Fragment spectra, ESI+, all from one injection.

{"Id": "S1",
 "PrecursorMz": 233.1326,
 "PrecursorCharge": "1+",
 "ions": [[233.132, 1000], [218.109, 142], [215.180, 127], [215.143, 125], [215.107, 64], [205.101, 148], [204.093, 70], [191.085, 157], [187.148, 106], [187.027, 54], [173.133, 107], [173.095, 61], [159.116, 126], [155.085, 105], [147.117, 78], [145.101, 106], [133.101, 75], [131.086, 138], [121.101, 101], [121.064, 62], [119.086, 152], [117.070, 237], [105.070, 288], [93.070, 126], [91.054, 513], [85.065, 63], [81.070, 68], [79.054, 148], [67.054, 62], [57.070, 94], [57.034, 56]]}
The ion is C18H17+. Estimated probability 1.00. Eluted at 267 s.
Assigned peaks: 57.070: C4H9+; 67.054: C5H7+; 79.054: C6H7+; 81.070: C6H9+; 91.054: C7H7+; 93.070: C7H9+; 105.070: C8H9+; 117.070: C9H9+; 119.086: C9H11+; 131.086: C10H11+; 133.101: C10H13+; 145.101: C11H13+; 155.085: C12H11+; 191.085: C15H11+; 204.093: C16H12+•; 205.101: C16H13+; 218.109: C17H14+•; 233.132: C18H17+ (precursor)

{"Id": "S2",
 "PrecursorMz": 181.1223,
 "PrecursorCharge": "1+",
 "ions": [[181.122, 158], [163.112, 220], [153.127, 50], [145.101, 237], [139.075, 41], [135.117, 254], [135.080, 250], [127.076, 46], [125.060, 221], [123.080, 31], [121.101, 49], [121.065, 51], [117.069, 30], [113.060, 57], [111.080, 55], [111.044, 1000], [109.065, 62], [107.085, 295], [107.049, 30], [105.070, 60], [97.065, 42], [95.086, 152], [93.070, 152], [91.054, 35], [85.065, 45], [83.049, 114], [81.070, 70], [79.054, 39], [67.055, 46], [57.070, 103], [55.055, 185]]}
Likely formula C11H16O2 ([M+H]+, ion C11H17O2+). Estimated probability 0.85. Eluted at 275 s.
Assigned peaks: 55.055: C4H7+; 57.070: C4H9+; 67.055: C5H7+; 81.070: C6H9+; 83.049: C5H7O+; 85.065: C5H9O+; 93.070: C7H9+; 95.086: C7H11+; 97.065: C6H9O+; 105.070: C8H9+; 107.085: C8H11+; 109.065: C7H9O+; 111.044: C6H7O2+; 111.080: C7H11O+; 113.060: C6H9O2+; 121.065: C8H9O+; 121.101: C9H13+; 125.060: C7H9O2+; 127.076: C7H11O2+; 135.080: C9H11O+; 135.117: C10H15+; 139.075: C8H11O2+; 145.101: C11H13+; 153.127: C10H17O+; 163.112: C11H15O+; 181.122: C11H17O2+ (precursor)

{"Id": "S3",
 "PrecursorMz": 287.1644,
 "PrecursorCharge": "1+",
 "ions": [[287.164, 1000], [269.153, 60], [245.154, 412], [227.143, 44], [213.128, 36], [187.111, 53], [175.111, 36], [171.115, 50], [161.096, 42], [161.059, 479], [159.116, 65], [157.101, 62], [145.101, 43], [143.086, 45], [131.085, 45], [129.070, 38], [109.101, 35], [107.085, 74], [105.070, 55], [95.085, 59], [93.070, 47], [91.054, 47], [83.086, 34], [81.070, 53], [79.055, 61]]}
The ion is C18H23O3+. Estimated probability 0.97. Eluted at 277 s.
Assigned peaks: 79.055: C6H7+; 81.070: C6H9+; 83.086: C6H11+; 91.054: C7H7+; 93.070: C7H9+; 95.085: C7H11+; 105.070: C8H9+; 107.085: C8H11+; 109.101: C8H13+; 129.070: C10H9+; 131.085: C10H11+; 143.086: C11H11+; 145.101: C11H13+; 157.101: C12H13+; 159.116: C12H15+; 161.059: C10H9O2+; 161.096: C11H13O+; 175.111: C12H15O+; 187.111: C13H15O+; 213.128: C15H17O+; 227.143: C16H19O+; 245.154: C16H21O2+; 269.153: C18H21O2+; 287.164: C18H23O3+ (precursor)

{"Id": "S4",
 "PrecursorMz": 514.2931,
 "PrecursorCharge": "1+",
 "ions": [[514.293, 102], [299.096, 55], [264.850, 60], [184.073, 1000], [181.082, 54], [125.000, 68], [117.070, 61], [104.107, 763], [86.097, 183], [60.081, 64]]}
LPC 18:5, C26H44NO7P, [M+H]+; lysophosphatidylcholine by its class-specific fragments. The chain is known only by its carbons and double bonds. Eluted at 279 s.
Assigned peaks: 60.081: C3H10N+; 86.097: C5H12N+; 104.107: C5H14NO+; 117.070: C9H9+; 125.000: C2H6O4P+; 184.073: C5H15NO4P+; 514.293: C26H45NO7P+ (precursor)

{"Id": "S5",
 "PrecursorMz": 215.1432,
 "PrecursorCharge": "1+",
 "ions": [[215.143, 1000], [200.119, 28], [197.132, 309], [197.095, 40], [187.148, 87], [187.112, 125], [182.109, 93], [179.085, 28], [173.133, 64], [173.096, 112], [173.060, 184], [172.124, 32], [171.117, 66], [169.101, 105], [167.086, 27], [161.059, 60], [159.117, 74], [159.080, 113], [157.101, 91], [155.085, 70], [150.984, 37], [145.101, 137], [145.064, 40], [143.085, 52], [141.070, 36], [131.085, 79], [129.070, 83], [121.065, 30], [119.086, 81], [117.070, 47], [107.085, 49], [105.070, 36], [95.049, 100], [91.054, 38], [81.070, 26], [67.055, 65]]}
The ion is C15H19O+. Class: Prenol lipids. Estimated probability 1.00. Eluted at 286 s.
Assigned peaks: 67.055: C5H7+; 81.070: C6H9+; 91.054: C7H7+; 95.049: C6H7O+; 105.070: C8H9+; 107.085: C8H11+; 117.070: C9H9+; 119.086: C9H11+; 121.065: C8H9O+; 129.070: C10H9+; 131.085: C10H11+; 141.070: C11H9+; 143.085: C11H11+; 145.064: C10H9O+; 145.101: C11H13+; 155.085: C12H11+; 157.101: C12H13+; 159.080: C11H11O+; 159.117: C12H15+; 167.086: C13H11+; 169.101: C13H13+; 171.117: C13H15+; 172.124: C13H16+•; 173.096: C12H13O+; 173.133: C13H17+; 182.109: C14H14+•; 187.112: C13H15O+; 187.148: C14H19+; 197.132: C15H17+; 215.143: C15H19O+ (precursor)

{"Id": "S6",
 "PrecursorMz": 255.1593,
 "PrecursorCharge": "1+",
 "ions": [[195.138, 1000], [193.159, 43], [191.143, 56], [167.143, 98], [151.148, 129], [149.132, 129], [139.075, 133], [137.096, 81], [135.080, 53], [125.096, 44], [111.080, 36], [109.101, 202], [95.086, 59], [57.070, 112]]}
The ion is C14H23O4+. Estimated probability 0.99. Eluted at 287 s.
Assigned peaks: 57.070: C4H9+; 95.086: C7H11+; 109.101: C8H13+; 125.096: C8H13O+; 135.080: C9H11O+; 137.096: C9H13O+; 139.075: C8H11O2+; 149.132: C11H17+; 151.148: C11H19+; 167.143: C11H19O+; 191.143: C13H19O+; 193.159: C13H21O+; 195.138: C12H19O2+

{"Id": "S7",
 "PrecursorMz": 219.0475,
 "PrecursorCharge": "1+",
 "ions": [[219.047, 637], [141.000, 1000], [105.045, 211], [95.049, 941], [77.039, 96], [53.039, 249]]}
Diphenylsulfone, C12H10O2S, [M+H]+, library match (level 2). SMILES O=S(=O)(c1ccccc1)c1ccccc1. Eluted at 287 s.
Assigned peaks: 53.039: C4H5+; 77.039: C6H5+ phenyl; 95.049: C6H7O+; 141.000: C6H5O2S+; 219.047: C12H11O2S+ (precursor)

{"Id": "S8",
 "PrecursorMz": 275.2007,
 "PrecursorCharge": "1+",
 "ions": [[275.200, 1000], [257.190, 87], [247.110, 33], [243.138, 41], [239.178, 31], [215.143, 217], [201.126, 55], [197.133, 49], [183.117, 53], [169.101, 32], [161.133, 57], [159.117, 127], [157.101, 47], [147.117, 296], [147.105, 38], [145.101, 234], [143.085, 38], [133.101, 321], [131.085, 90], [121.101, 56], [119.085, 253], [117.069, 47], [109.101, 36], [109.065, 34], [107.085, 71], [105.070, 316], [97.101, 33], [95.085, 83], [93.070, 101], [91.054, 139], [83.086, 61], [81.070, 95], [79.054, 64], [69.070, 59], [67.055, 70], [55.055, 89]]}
The ion is C18H27O2+. Class: Fatty Acyls. Estimated probability 1.00. Eluted at 287 s.
Assigned peaks: 55.055: C4H7+; 67.055: C5H7+; 69.070: C5H9+; 79.054: C6H7+; 81.070: C6H9+; 83.086: C6H11+; 91.054: C7H7+; 93.070: C7H9+; 95.085: C7H11+; 97.101: C7H13+; 105.070: C8H9+; 107.085: C8H11+; 109.065: C7H9O+; 109.101: C8H13+; 117.069: C9H9+; 119.085: C9H11+; 121.101: C9H13+; 131.085: C10H11+; 133.101: C10H13+; 143.085: C11H11+; 145.101: C11H13+; 147.117: C11H15+; 157.101: C12H13+; 159.117: C12H15+; 161.133: C12H17+; 197.133: C15H17+; 215.143: C15H19O+; 239.178: C18H23+; 257.190: C18H25O+; 275.200: C18H27O2+ (precursor)

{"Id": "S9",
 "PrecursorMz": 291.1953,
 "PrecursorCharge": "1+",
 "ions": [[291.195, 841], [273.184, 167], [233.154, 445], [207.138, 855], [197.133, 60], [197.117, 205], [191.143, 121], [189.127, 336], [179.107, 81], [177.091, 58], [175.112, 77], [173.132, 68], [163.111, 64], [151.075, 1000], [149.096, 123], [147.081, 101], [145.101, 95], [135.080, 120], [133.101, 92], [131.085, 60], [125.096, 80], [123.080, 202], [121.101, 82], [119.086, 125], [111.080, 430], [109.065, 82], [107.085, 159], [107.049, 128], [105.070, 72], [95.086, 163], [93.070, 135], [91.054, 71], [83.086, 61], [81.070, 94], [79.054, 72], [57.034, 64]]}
The ion is C18H27O3+. Estimated probability 0.99. Eluted at 289 s.
Assigned peaks: 57.034: C3H5O+; 79.054: C6H7+; 81.070: C6H9+; 83.086: C6H11+; 91.054: C7H7+; 93.070: C7H9+; 95.086: C7H11+; 105.070: C8H9+; 107.049: C7H7O+; 107.085: C8H11+; 109.065: C7H9O+; 111.080: C7H11O+; 119.086: C9H11+; 121.101: C9H13+; 123.080: C8H11O+; 125.096: C8H13O+; 131.085: C10H11+; 133.101: C10H13+; 135.080: C9H11O+; 145.101: C11H13+; 147.081: C10H11O+; 149.096: C10H13O+; 151.075: C9H11O2+; 163.111: C11H15O+; 173.132: C13H17+; 175.112: C12H15O+; 177.091: C11H13O2+; 179.107: C11H15O2+; 189.127: C13H17O+; 191.143: C13H19O+; 197.117: C11H17O3+; 197.133: C15H17+; 207.138: C13H19O2+; 233.154: C15H21O2+; 273.184: C18H25O2+; 291.195: C18H27O3+ (precursor)

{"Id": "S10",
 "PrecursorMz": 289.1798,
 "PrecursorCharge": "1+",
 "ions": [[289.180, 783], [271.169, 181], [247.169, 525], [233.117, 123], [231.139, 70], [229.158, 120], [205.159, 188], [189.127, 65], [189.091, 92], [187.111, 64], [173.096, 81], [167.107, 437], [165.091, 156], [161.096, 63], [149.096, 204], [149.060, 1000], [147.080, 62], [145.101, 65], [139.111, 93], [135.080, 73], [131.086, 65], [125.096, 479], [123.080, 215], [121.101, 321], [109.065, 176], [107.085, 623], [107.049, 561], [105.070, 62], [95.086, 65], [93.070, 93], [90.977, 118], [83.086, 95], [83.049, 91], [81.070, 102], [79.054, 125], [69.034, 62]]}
The ion is C18H25O3+. Estimated probability 1.00. Eluted at 289 s.
Assigned peaks: 69.034: C4H5O+; 79.054: C6H7+; 81.070: C6H9+; 83.049: C5H7O+; 83.086: C6H11+; 93.070: C7H9+; 95.086: C7H11+; 105.070: C8H9+; 107.049: C7H7O+; 107.085: C8H11+; 109.065: C7H9O+; 121.101: C9H13+; 123.080: C8H11O+; 125.096: C8H13O+; 131.086: C10H11+; 135.080: C9H11O+; 139.111: C9H15O+; 145.101: C11H13+; 147.080: C10H11O+; 149.060: C9H9O2+; 149.096: C10H13O+; 161.096: C11H13O+; 165.091: C10H13O2+; 167.107: C10H15O2+; 173.096: C12H13O+; 187.111: C13H15O+; 189.091: C12H13O2+; 189.127: C13H17O+; 205.159: C14H21O+; 229.158: C16H21O+; 231.139: C15H19O2+; 233.117: C14H17O3+; 247.169: C16H23O2+; 271.169: C18H23O2+; 289.180: C18H25O3+ (precursor)

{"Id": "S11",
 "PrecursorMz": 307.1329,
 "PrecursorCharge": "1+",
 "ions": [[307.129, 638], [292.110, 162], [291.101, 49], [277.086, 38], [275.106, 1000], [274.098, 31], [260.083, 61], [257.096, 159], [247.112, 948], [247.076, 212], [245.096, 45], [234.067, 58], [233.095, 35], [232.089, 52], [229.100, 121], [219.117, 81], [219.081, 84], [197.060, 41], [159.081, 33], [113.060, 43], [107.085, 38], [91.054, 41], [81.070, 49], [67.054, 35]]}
No confident match or formula. Eluted at 291 s.

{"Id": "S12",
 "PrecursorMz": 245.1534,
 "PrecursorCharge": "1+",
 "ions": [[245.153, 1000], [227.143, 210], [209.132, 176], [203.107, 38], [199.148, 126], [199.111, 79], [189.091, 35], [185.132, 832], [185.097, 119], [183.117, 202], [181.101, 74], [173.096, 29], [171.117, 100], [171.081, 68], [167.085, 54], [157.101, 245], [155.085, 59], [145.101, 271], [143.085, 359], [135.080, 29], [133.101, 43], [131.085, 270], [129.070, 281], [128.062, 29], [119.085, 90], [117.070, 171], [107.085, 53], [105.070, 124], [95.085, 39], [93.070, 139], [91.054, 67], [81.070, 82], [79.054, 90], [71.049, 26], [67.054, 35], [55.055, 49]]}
The ion is C16H21O2+. Estimated probability 1.00. Eluted at 298 s.
Assigned peaks: 55.055: C4H7+; 67.054: C5H7+; 79.054: C6H7+; 81.070: C6H9+; 91.054: C7H7+; 93.070: C7H9+; 95.085: C7H11+; 105.070: C8H9+; 107.085: C8H11+; 117.070: C9H9+; 119.085: C9H11+; 129.070: C10H9+; 131.085: C10H11+; 133.101: C10H13+; 143.085: C11H11+; 145.101: C11H13+; 155.085: C12H11+; 157.101: C12H13+; 167.085: C13H11+; 171.081: C12H11O+; 171.117: C13H15+; 181.101: C14H13+; 183.117: C14H15+; 185.097: C13H13O+; 185.132: C14H17+; 189.091: C12H13O2+; 199.111: C14H15O+; 199.148: C15H19+; 203.107: C13H15O2+; 209.132: C16H17+; 227.143: C16H19O+; 245.153: C16H21O2+ (precursor)

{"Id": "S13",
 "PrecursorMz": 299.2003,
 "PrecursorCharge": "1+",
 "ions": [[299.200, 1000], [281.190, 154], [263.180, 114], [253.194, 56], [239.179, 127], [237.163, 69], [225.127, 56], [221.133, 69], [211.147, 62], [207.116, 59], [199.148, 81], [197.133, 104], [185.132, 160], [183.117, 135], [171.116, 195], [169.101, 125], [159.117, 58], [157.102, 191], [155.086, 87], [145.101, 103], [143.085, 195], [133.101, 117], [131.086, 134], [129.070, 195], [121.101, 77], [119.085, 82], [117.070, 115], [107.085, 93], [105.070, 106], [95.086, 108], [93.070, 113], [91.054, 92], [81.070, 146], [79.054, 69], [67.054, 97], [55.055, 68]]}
The ion is C20H27O2+. Estimated probability 1.00. Eluted at 298 s.
Assigned peaks: 55.055: C4H7+; 67.054: C5H7+; 79.054: C6H7+; 81.070: C6H9+; 91.054: C7H7+; 93.070: C7H9+; 95.086: C7H11+; 105.070: C8H9+; 107.085: C8H11+; 117.070: C9H9+; 119.085: C9H11+; 121.101: C9H13+; 129.070: C10H9+; 131.086: C10H11+; 133.101: C10H13+; 143.085: C11H11+; 145.101: C11H13+; 155.086: C12H11+; 157.102: C12H13+; 159.117: C12H15+; 169.101: C13H13+; 171.116: C13H15+; 183.117: C14H15+; 185.132: C14H17+; 197.133: C15H17+; 199.148: C15H19+; 221.133: C17H17+; 225.127: C16H17O+; 237.163: C18H21+; 239.179: C18H23+; 253.194: C19H25+; 263.180: C20H23+; 281.190: C20H25O+; 299.200: C20H27O2+ (precursor)

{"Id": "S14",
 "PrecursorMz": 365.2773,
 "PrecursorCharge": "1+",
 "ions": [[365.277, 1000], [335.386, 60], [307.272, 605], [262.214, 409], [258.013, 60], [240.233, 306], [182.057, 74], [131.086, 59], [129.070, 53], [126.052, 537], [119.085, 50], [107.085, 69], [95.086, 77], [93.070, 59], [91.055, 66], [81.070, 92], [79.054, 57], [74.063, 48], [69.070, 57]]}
Lauramidopropyl betaine, CCCCCCCCCCCC(=O)NCCC[N+](C)(C)CC(=O)[O-] or a close isomer (C19H38N2O3, [M+Na]+). Class: Carboxylic acids and derivatives. Estimated probability 0.90. Eluted at 299 s.
Possible structures for C19H38N2O3 [M+Na]+ (probability): Lauramidopropyl betaine, CCCCCCCCCCCC(=O)NCCC[N+](C)(C)CC(=O)[O-]: 0.90; not listed: 0.10
Assigned peaks: 69.070: C5H9+; 79.054: C6H7+; 81.070: C6H9+; 91.055: C7H7+; 93.070: C7H9+; 95.086: C7H11+; 107.085: C8H11+; 119.085: C9H11+; 126.052: C4H9NNaO2+; 129.070: C10H9+; 131.086: C10H11+; 262.214: C15H29NNaO+; 307.272: C17H36N2NaO+; 365.277: C19H38N2NaO3+ (precursor)

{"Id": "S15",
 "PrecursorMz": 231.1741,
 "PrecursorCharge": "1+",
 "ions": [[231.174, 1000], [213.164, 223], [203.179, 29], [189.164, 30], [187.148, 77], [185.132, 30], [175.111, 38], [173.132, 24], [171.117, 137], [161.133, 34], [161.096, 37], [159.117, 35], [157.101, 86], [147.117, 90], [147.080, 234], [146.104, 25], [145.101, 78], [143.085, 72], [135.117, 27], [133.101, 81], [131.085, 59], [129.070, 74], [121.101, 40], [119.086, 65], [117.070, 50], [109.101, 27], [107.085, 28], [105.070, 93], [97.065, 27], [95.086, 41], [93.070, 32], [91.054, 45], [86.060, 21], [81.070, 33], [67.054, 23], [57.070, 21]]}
The ion is C16H23O+. Estimated probability 1.00. Eluted at 300 s.
Assigned peaks: 57.070: C4H9+; 67.054: C5H7+; 81.070: C6H9+; 91.054: C7H7+; 93.070: C7H9+; 95.086: C7H11+; 97.065: C6H9O+; 105.070: C8H9+; 107.085: C8H11+; 109.101: C8H13+; 117.070: C9H9+; 119.086: C9H11+; 121.101: C9H13+; 129.070: C10H9+; 131.085: C10H11+; 133.101: C10H13+; 135.117: C10H15+; 143.085: C11H11+; 145.101: C11H13+; 147.080: C10H11O+; 147.117: C11H15+; 157.101: C12H13+; 159.117: C12H15+; 161.096: C11H13O+; 161.133: C12H17+; 171.117: C13H15+; 173.132: C13H17+; 175.111: C12H15O+; 185.132: C14H17+; 187.148: C14H19+; 189.164: C14H21+; 203.179: C15H23+; 213.164: C16H21+; 231.174: C16H23O+ (precursor)

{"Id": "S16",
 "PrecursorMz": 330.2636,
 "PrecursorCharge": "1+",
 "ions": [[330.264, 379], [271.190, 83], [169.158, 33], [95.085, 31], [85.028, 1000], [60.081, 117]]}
[M+H]+ of CAR 11:0, C18H35NO4 (rule-based lipid annotation). Eluted at 306 s.
Assigned peaks: 60.081: C3H10N+; 85.028: C4H5O2+; 271.190: C15H27O4+; 330.264: C18H36NO4+ (precursor)

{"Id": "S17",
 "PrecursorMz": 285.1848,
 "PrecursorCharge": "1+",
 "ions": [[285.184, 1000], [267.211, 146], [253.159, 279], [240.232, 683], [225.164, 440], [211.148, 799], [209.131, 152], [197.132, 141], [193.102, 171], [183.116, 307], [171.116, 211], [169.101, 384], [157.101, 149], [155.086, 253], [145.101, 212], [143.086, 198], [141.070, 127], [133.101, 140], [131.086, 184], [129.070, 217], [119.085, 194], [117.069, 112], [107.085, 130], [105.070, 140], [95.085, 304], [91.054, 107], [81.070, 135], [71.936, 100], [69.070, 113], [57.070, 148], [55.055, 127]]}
The ion is C19H25O2+. Estimated probability 1.00. Eluted at 309 s.
Assigned peaks: 55.055: C4H7+; 57.070: C4H9+; 69.070: C5H9+; 81.070: C6H9+; 91.054: C7H7+; 95.085: C7H11+; 105.070: C8H9+; 107.085: C8H11+; 117.069: C9H9+; 119.085: C9H11+; 129.070: C10H9+; 131.086: C10H11+; 133.101: C10H13+; 141.070: C11H9+; 143.086: C11H11+; 145.101: C11H13+; 155.086: C12H11+; 157.101: C12H13+; 169.101: C13H13+; 171.116: C13H15+; 183.116: C14H15+; 197.132: C15H17+; 209.131: C16H17+; 211.148: C16H19+; 225.164: C17H21+; 253.159: C18H21O+; 285.184: C19H25O2+ (precursor)

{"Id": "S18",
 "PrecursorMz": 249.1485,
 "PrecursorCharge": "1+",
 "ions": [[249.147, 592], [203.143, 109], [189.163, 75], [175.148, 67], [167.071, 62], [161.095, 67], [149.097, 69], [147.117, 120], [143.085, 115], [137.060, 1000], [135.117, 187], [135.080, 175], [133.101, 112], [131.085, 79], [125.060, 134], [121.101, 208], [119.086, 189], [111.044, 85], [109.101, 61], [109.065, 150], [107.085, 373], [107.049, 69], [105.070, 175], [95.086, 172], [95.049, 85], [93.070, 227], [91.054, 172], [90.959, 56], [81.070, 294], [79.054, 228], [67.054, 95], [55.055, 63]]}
Likely formula C15H20O3 ([M+H]+, ion C15H21O3+). Estimated probability 0.81. Eluted at 310 s.
Assigned peaks: 55.055: C4H7+; 67.054: C5H7+; 79.054: C6H7+; 81.070: C6H9+; 91.054: C7H7+; 93.070: C7H9+; 95.049: C6H7O+; 95.086: C7H11+; 105.070: C8H9+; 107.049: C7H7O+; 107.085: C8H11+; 109.065: C7H9O+; 109.101: C8H13+; 111.044: C6H7O2+; 119.086: C9H11+; 121.101: C9H13+; 125.060: C7H9O2+; 131.085: C10H11+; 133.101: C10H13+; 135.080: C9H11O+; 135.117: C10H15+; 137.060: C8H9O2+; 143.085: C11H11+; 147.117: C11H15+; 161.095: C11H13O+; 167.071: C9H11O3+; 175.148: C13H19+; 203.143: C14H19O+; 249.147: C15H21O3+ (precursor)

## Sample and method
Source given for the study: environmental samples
MS platform: Q Exactive
Method: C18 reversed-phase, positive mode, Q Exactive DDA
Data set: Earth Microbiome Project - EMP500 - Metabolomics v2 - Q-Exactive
